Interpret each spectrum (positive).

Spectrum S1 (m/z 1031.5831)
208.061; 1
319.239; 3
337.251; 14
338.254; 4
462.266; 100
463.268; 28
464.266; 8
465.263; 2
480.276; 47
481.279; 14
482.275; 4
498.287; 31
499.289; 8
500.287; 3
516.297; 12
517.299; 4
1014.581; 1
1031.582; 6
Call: The ion is C52H91N2O14S2+. Eluted at 340 s.

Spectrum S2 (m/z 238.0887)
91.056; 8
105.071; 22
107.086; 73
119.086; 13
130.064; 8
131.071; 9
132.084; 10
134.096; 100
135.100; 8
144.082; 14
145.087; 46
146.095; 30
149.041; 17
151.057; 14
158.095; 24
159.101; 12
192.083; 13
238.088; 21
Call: Ion C12H16NO2S+, likely [M+H]+ of C12H15NO2S; structure open. Eluted at 251 s.
Peaks:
- 91.056 = C4H11S+
- 105.071 = C8H9+
- 107.086 = C8H11+
- 119.086 = C9H11+
- 130.064 = C9H8N+
- 134.096 = C9H12N+
- 146.095 = C10H12N+
- 149.041 = C9H9S+
- 151.057 = C9H11S+
- 158.095 = C11H12N+
- 192.083 = C11H14NS+
- 238.088 = C12H16NO2S+ (precursor)
Structure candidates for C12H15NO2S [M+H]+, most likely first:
- 2-(3,4-dimethylphenyl)-1,3-thiazolidine-4-carboxylic acid, Cc1ccc(C2NC(C(=O)O)CS2)cc1C, p=0.16
- 2-(3,5-dimethylphenyl)-1,3-thiazolidine-4-carboxylic acid, Cc1cc(C)cc(C2NC(C(=O)O)CS2)c1, p=0.16
- other, p=0.68

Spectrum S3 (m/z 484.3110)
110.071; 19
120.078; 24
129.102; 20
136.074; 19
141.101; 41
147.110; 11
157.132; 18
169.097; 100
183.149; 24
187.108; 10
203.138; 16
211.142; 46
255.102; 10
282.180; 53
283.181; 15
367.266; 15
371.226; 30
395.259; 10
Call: Ion C23H42N5O6+, likely [M+H]+ of C23H41N5O6; structure open. Eluted at 221 s.
Peaks:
- 110.071 = C5H8N3+
- 136.074 = C8H10NO+
- 141.101 = C7H13N2O+
- 169.097 = C8H13N2O2+
- 183.149 = C10H19N2O+
- 187.108 = C8H15N2O3+
- 203.138 = C9H19N2O3+
- 255.102 = C16H15O3+
- 282.180 = C14H24N3O3+
- 371.226 = C17H31N4O5+

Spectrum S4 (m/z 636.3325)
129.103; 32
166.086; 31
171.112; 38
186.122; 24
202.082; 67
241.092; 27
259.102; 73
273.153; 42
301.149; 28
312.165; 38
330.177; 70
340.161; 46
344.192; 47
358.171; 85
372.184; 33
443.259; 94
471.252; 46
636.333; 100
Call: Ion C29H46N7O9+, likely [M+H]+ of C29H45N7O9; structure open. Eluted at 232 s.
Peaks:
- 166.086 = C9H12NO2+
- 171.112 = C8H15N2O2+
- 186.122 = C8H16N3O2+
- 273.153 = C11H21N4O4+
- 358.171 = C14H24N5O6+
- 636.333 = C29H46N7O9+ (precursor)

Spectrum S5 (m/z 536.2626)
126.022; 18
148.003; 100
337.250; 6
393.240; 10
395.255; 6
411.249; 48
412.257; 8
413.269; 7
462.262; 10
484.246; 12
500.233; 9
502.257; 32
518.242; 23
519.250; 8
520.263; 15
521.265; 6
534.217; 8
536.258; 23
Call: Level 3: related to the [M+Na]+ ion of taurohyocholic acid, CC(CCC(=O)NCCS(=O)(=O)O)C1CCC2C3C(O)C(O)C4CC(O)CCC4(C)C3CCC12C, with -H2 (-2.0157 Da). Formula C26H43NO7S, [M+Na]+. Treat the relationship as a lead only. Eluted at 316 s.
Peaks:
- 126.022 = C2H8NO3S+
- 462.262 = C24H41NNaO4S+
- 536.258 = C26H43NNaO7S+ (precursor)

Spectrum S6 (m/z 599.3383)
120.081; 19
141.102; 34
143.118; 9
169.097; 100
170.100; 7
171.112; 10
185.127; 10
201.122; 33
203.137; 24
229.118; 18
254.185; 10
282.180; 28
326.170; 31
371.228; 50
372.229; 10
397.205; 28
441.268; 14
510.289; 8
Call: Ion C27H47N6O9+, likely [M+H]+ of C27H46N6O9; structure open. Class: Polypeptides. Eluted at 236 s.
Peaks:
- 141.102 = C7H13N2O+
- 143.118 = C7H15N2O+
- 169.097 = C8H13N2O2+
- 171.112 = C8H15N2O2+
- 185.127 = C9H17N2O2+
- 201.122 = C9H17N2O3+
- 203.137 = C9H19N2O3+
- 254.185 = C13H24N3O2+
- 282.180 = C14H24N3O3+
- 326.170 = C15H24N3O5+
- 510.289 = C24H40N5O7+

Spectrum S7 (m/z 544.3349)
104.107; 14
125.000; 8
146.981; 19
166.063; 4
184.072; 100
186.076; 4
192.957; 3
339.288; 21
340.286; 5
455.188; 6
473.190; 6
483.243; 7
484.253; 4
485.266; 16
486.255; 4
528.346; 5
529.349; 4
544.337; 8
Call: The ion is C26H52NNaO7P+. Eluted at 528 s.
Peaks:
- 104.107 = C5H14NO+
- 146.981 = C2H5NaO4P+
- 485.266 = C23H43NaO7P+
- 544.337 = C26H52NNaO7P+ (precursor)

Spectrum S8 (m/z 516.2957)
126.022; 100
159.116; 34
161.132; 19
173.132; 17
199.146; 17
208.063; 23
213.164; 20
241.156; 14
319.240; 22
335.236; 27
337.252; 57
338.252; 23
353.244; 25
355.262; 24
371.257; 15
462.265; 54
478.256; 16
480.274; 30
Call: Ion C26H46NO7S+, likely [M+H]+ of C26H45NO7S; structure open. Eluted at 325 s.
Peaks:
- 126.022 = C2H8NO3S+
- 159.116 = C12H15+
- 161.132 = C12H17+
- 173.132 = C13H17+
- 199.146 = C15H19+
- 208.063 = C7H14NO4S+
- 213.164 = C16H21+
- 241.156 = C17H21O+
- 319.240 = C24H31+
- 335.236 = C24H31O+
- 353.244 = C24H33O2+
- 462.265 = C26H40NO4S+
- 480.274 = C26H42NO5S+
Structure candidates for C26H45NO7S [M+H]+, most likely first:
- taurohyocholic acid, CC(CCC(=O)NCCS(=O)(=O)O)C1CCC2C3C(O)C(O)C4CC(O)CCC4(C)C3CCC12C, p=0.30
- CC(CCC(=O)NCCS(=O)(=O)O)C1CCC2C3(O)CCC4CC(O)CCC4(C)C3CC(O)C12C, p=0.05
- CC(CCC(=O)NCCS(=O)(=O)O)C1CCC2C3CC(O)C4CC(O)CCC4(C)C3CC(O)C12C, p=0.03
- other, p=0.62

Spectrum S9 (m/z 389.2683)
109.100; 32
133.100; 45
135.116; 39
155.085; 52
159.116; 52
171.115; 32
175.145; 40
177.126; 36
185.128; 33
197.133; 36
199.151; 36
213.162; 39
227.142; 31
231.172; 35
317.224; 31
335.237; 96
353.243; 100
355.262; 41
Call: The ion is C24H37O4+. Eluted at 380 s.
Peaks:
- 109.100 = C8H13+
- 133.100 = C10H13+
- 135.116 = C10H15+
- 155.085 = C12H11+
- 159.116 = C12H15+
- 171.115 = C13H15+
- 177.126 = C12H17O+
- 197.133 = C15H17+
- 213.162 = C16H21+
- 227.142 = C16H19O+
- 231.172 = C16H23O+
- 317.224 = C24H29+
- 335.237 = C24H31O+
- 353.243 = C24H33O2+

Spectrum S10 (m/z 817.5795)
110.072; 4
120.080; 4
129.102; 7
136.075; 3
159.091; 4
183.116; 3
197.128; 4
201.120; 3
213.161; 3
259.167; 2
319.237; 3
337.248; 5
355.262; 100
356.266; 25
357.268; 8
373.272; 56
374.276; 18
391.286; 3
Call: The ion is C48H81O10+. Eluted at 410 s.
Peaks:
- 337.248 = C24H33O+
- 355.262 = C24H35O2+
- 373.272 = C24H37O3+
Structure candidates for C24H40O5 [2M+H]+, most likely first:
- cholic acid, CC(CCC(=O)O)C1CCC2C3C(O)CC4CC(O)CCC4(C)C3CC(O)C12C, p=0.30
- other, p=0.70

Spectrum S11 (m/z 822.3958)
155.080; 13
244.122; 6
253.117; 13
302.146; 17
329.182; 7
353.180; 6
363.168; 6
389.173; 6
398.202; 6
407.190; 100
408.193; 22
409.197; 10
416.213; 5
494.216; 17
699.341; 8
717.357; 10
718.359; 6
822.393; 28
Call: Unassigned. Eluted at 221 s.

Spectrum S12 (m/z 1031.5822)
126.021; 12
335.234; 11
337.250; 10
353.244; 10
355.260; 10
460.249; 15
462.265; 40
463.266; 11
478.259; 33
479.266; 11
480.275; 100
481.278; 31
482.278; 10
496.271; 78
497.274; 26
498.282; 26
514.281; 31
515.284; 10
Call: The ion is C52H91N2O14S2+. Eluted at 314 s.
Peaks:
- 126.021 = C2H8NO3S+
Structure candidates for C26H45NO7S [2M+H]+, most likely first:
- taurohyocholic acid, CC(CCC(=O)NCCS(=O)(=O)O)C1CCC2C3C(O)C(O)C4CC(O)CCC4(C)C3CCC12C, p=0.30
- Taurocholic acid, CC(CCC(=O)NCCS(=O)(=O)O)C1CCC2C3C(O)CC4CC(O)CCC4(C)C3CC(O)C12C, p=0.13
- other, p=0.57

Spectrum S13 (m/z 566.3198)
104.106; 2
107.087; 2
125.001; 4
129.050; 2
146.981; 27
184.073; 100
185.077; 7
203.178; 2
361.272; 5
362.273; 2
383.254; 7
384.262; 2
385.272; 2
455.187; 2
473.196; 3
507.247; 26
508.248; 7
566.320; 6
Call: The ion is C28H50NNaO7P+. Eluted at 504 s.
Peaks:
- 146.981 = C2H5NaO4P+
- 507.247 = C25H41NaO7P+
- 566.320 = C28H50NNaO7P+ (precursor)

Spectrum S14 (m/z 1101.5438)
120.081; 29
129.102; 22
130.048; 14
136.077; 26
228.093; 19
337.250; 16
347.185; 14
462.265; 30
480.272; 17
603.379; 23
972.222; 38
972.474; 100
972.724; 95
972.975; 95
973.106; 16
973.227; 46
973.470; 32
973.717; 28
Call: Not annotated. Eluted at 368 s.

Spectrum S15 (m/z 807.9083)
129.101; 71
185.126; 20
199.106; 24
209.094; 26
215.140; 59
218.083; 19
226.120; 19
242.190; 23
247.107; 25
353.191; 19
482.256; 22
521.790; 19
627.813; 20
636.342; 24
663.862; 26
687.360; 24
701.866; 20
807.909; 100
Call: Unassigned. Eluted at 253 s.

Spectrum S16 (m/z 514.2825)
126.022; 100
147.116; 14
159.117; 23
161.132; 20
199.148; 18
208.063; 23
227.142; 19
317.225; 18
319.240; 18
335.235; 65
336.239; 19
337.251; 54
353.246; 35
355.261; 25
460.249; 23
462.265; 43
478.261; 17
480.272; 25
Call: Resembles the [M+H-H2O]+ spectrum of taurohyocholic acid (CC(CCC(=O)NCCS(=O)(=O)O)C1CCC2C3C(O)C(O)C4CC(O)CCC4(C)C3CCC12C, m/z 498.2884); the precursor differs by +O. That gives C26H44NO7S+. Probably an extra oxygen (hydroxylated or oxidized form); the site is not known. The formula is firmer than the structure. Possibly an in-source product of S12. Eluted at 313 s.
Peaks:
- 126.022 = C2H8NO3S+
- 147.116 = C11H15+
- 159.117 = C12H15+
- 161.132 = C12H17+
- 199.148 = C15H19+
- 208.063 = C7H14NO4S+
- 227.142 = C16H19O+
- 319.240 = C24H31+
- 335.235 = C24H31O+
- 337.251 = C24H33O+
- 353.246 = C24H33O2+
- 355.261 = C24H35O2+
- 478.261 = C26H40NO5S+

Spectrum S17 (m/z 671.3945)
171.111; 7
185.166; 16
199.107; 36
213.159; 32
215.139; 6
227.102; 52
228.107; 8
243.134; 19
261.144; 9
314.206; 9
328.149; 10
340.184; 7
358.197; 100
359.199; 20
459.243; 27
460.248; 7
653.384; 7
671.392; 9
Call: Ion C31H55N6O10+, likely [M+H]+ of C31H54N6O10; structure open. Eluted at 256 s.
Peaks:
- 171.111 = C8H15N2O2+
- 185.166 = C10H21N2O+
- 199.107 = C9H15N2O3+
- 213.159 = C11H21N2O2+
- 215.139 = C10H19N2O3+
- 314.206 = C15H28N3O4+
- 328.149 = C14H22N3O6+
- 653.384 = C31H53N6O9+
- 671.392 = C31H55N6O10+ (precursor)

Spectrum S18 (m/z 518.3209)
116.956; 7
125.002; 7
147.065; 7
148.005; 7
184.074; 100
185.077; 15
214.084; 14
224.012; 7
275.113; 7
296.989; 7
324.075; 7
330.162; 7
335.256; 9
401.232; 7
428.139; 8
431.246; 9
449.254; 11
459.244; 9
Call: The ion is C26H49NO7P+. Eluted at 478 s.
Peaks:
- 147.065 = C6H11O4+
- 335.256 = C21H35O3+

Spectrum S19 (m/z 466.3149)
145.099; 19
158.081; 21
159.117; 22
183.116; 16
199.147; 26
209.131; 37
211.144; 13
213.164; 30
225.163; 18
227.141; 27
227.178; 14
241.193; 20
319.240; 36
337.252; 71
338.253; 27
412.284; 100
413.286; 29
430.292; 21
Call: [M+H]+ of C26H43NO6. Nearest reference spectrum glycocholic acid, CC(CCC(=O)NCC(=O)O)C1CCC2C3C(O)CC4CC(O)CCC4(C)C3CC(O)C12C; the fit is partial, so an isomer is as likely. Alternative with the same formula: glycohyocholic acid (CC(CCC(=O)NCC(=O)O)C1CCC2C3C(O)C(O)C4CC(O)CCC4(C)C3CCC12C). Eluted at 373 s.
Peaks:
- 158.081 = C7H12NO3+
- 159.117 = C12H15+
- 183.116 = C14H15+
- 199.147 = C15H19+
- 209.131 = C16H17+
- 213.164 = C16H21+
- 225.163 = C17H21+
- 227.141 = C16H19O+
- 227.178 = C17H23+
- 241.193 = C18H25+
- 319.240 = C24H31+
- 337.252 = C24H33O+
- 412.284 = C26H38NO3+

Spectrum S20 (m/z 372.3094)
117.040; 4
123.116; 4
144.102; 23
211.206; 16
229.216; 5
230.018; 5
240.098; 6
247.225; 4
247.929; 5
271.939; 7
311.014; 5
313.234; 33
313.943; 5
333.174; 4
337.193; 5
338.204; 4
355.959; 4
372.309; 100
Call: The ion is C21H42NO4+. Class: Fatty Acyls. Eluted at 500 s.
Peaks:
- 123.116 = C9H15+
- 144.102 = C7H14NO2+
- 211.206 = C14H27O+
- 229.216 = C14H29O2+
- 247.225 = C14H31O3+
- 313.234 = C18H33O4+
- 372.309 = C21H42NO4+ (precursor)

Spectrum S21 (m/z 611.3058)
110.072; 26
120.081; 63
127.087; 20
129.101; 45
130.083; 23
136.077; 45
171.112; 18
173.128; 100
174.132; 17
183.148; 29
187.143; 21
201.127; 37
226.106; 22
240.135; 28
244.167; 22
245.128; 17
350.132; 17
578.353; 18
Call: Unknown. Eluted at 272 s.

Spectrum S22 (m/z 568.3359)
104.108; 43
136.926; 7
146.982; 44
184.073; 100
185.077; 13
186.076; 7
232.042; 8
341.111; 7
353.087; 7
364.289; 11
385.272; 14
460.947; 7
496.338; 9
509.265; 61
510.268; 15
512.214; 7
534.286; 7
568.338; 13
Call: The ion is C28H52NNaO7P+. Class: Glycerophospholipids. Another ion of the same compound would help confirm this. Eluted at 527 s.
Peaks:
- 104.108 = C5H14NO+
- 146.982 = C2H5NaO4P+
- 341.111 = C14H23NaO6P+
- 496.338 = C24H51NO7P+
- 509.265 = C25H43NaO7P+
- 568.338 = C28H52NNaO7P+ (precursor)

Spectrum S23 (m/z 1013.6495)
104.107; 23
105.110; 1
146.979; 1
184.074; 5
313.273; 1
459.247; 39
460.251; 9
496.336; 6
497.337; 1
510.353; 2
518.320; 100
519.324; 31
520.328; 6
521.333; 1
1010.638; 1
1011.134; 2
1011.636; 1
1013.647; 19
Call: The ion is C48H100N2NaO14P2+. Eluted at 522 s.
Peaks:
- 104.107 = C5H14NO+
- 1013.647 = C48H100N2NaO14P2+ (precursor)

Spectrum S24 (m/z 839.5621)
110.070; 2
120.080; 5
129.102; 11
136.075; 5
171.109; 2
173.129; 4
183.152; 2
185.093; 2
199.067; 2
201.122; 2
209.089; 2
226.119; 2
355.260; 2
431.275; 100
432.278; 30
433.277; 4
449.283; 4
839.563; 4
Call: C24H40O5, [2M+Na]+: Muricholic acid or an isomer (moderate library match). CC(CCC(=O)O)C1CCC2C3C(O)C(O)C4CC(O)CCC4(C)C3CCC12C Alternative with the same formula: 1,3,12-Trihydroxycholan-24-oic acid (CC(CCC(=O)O)C1CCC2C3CCC4CC(O)CC(O)C4(C)C3CC(O)C12C). Eluted at 410 s.

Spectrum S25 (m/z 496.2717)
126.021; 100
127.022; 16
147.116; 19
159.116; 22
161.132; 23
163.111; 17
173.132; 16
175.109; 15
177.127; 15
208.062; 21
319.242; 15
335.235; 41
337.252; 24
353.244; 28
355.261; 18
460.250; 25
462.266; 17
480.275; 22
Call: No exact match. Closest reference: taurohyocholic acid, CC(CCC(=O)NCCS(=O)(=O)O)C1CCC2C3C(O)C(O)C4CC(O)CCC4(C)C3CCC12C ([M+H-H2O]+ 498.2884), shifted by -2.0157 (-H2). That gives C26H42NO6S+. The scaffold is a hypothesis. Eluted at 315 s.
Peaks:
- 126.021 = C2H8NO3S+
- 147.116 = C11H15+
- 159.116 = C12H15+
- 161.132 = C12H17+
- 173.132 = C13H17+
- 177.127 = C12H17O+
- 208.062 = C7H14NO4S+
- 335.235 = C24H31O+
- 353.244 = C24H33O2+
- 355.261 = C24H35O2+
- 460.250 = C26H38NO4S+

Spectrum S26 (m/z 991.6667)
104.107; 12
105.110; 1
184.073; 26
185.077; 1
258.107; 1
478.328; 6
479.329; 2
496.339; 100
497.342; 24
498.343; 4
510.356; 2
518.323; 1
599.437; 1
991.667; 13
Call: The ion is C48H101N2O14P2+. Eluted at 521 s.
Peaks:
- 104.107 = C5H14NO+
- 184.073 = C5H15NO4P+
- 991.667 = C48H101N2O14P2+ (precursor)

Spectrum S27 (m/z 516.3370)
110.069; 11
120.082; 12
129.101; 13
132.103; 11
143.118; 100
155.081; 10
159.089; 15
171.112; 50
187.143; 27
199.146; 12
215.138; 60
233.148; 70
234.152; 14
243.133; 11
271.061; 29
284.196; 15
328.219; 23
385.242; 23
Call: Ion C24H46N5O7+, likely [M+H]+ of C24H45N5O7; structure open. Class: Carboxylic acids and derivatives. Eluted at 286 s.
Peaks:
- 110.069 = C5H8N3+
- 143.118 = C7H15N2O+
- 155.081 = C7H11N2O2+
- 171.112 = C8H15N2O2+
- 187.143 = C9H19N2O2+
- 199.146 = C15H19+
- 215.138 = C10H19N2O3+
- 233.148 = C10H21N2O4+
- 243.133 = C11H19N2O4+
- 284.196 = C14H26N3O3+
- 385.242 = C18H33N4O5+

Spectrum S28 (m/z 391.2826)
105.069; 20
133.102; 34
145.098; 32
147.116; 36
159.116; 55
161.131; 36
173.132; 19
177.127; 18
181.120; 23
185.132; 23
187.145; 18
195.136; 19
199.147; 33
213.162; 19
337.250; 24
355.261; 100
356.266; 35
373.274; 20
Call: The ion is C24H39O4+. Eluted at 385 s.
Peaks:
- 105.069 = C8H9+
- 133.102 = C10H13+
- 147.116 = C11H15+
- 159.116 = C12H15+
- 161.131 = C12H17+
- 173.132 = C13H17+
- 177.127 = C12H17O+
- 185.132 = C14H17+
- 195.136 = C12H19O2+
- 199.147 = C15H19+
- 213.162 = C16H21+
- 337.250 = C24H33O+
- 355.261 = C24H35O2+
- 373.274 = C24H37O3+

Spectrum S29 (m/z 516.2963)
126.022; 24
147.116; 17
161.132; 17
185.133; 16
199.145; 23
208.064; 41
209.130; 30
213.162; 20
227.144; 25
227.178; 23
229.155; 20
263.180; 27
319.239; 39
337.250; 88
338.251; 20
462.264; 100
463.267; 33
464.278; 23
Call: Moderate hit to Taurocholic acid, CC(CCC(=O)NCCS(=O)(=O)O)C1CCC2C3C(O)CC4CC(O)CCC4(C)C3CC(O)C12C; C26H45NO7S as [M+H]+. The formula is firmer than the structure. Could also be CC(CCC(=O)NCCS(=O)(=O)O)C1C(O)CC2C3C(O)CC4CC(O)CCC4(C)C3CCC21C. Eluted at 404 s.
Peaks:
- 126.022 = C2H8NO3S+
- 147.116 = C11H15+
- 161.132 = C12H17+
- 185.133 = C14H17+
- 208.064 = C7H14NO4S+
- 209.130 = C16H17+
- 213.162 = C16H21+
- 227.178 = C17H23+
- 319.239 = C24H31+
- 337.250 = C24H33O+
- 462.264 = C26H40NO4S+

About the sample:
Sample origin: Mus musculus
Mass spectrometer: maXis
Preparation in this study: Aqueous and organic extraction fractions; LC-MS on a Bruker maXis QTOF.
Sample metadata: extract: aqueous
Study: Mouse dataset
MassIVE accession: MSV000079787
